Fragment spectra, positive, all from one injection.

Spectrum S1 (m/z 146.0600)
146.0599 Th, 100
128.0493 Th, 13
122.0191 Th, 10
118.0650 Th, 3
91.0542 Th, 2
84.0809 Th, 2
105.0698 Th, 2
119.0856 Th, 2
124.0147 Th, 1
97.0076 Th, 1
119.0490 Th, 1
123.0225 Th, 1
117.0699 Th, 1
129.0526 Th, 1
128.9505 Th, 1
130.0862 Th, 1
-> Ion formula C9H8NO+; adduct and structure open. Estimated probability 0.98. Retention time: 3.2 min.
Annotated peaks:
- 146.0599 precursor
- 128.0493 C9H6N+ (H2O lost)
- 119.0490 C8H7O+ (HCN lost)
- 118.0650 C8H8N+ (CO lost)
- 91.0542 C7H7+ (C2HNO lost)

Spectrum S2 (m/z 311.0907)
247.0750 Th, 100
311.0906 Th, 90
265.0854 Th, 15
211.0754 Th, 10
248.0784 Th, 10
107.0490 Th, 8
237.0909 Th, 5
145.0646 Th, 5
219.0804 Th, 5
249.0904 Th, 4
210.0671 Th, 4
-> Likely formula C18H14O5 ([M+H]+, ion C18H15O5+). Estimated probability 0.97. Retention time: 3.2 min.
Annotated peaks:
- 311.0906 precursor
- 265.0854 C17H13O3+ (CH2O2 lost)
- 249.0904 C17H13O2+ (CH2O3 lost)
- 247.0750 C17H11O2+ (CH2O2 + H2O lost)
- 237.0909 C16H13O2+ (C2H2O3 lost)
- 219.0804 C16H11O+ (C2H4O4 lost)
- 211.0754 C14H11O2+
- 145.0646 C10H9O+
- 107.0490 C7H7O+

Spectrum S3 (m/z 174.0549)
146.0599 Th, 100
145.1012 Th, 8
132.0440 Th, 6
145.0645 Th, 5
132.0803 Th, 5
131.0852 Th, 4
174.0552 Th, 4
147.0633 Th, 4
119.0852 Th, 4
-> Ion formula C10H8NO2+; adduct and structure open. Estimated probability 1.00. Retention time: 3.2 min.
Annotated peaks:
- 174.0552 precursor
- 146.0599 C9H8NO+ (CO lost)
- 132.0440 C8H6NO+ (C2H2O lost)
Chance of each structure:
- (2-oxo-2,3-dihydro-1H-indol-3-yl)acetic acid, O=C(O)CC1C(O)=Nc2ccccc21 as [M+H-H2O]+: 0.26
- N-Phenylmaleimide, O=C1C=CC(=O)N1c1ccccc1 as [M+H]+: 0.04
- not listed: 0.70

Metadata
Organism or sample type: Mus musculus
Instrument: Q Exactive
Latitude and longitude as deposited: 42.06 N, 87.67 W
Material: stool
Sleep: sleep deprivation
Strain: C57BL/6N
Extract: methanol-water (1:1)
Treatment: BBS (control)
Method: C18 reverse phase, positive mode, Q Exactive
Time: surgery
Data set: ONR Primary - Stool
Keywords: sleep, GNPS, ONR, Stool, Metabolomics
Accession: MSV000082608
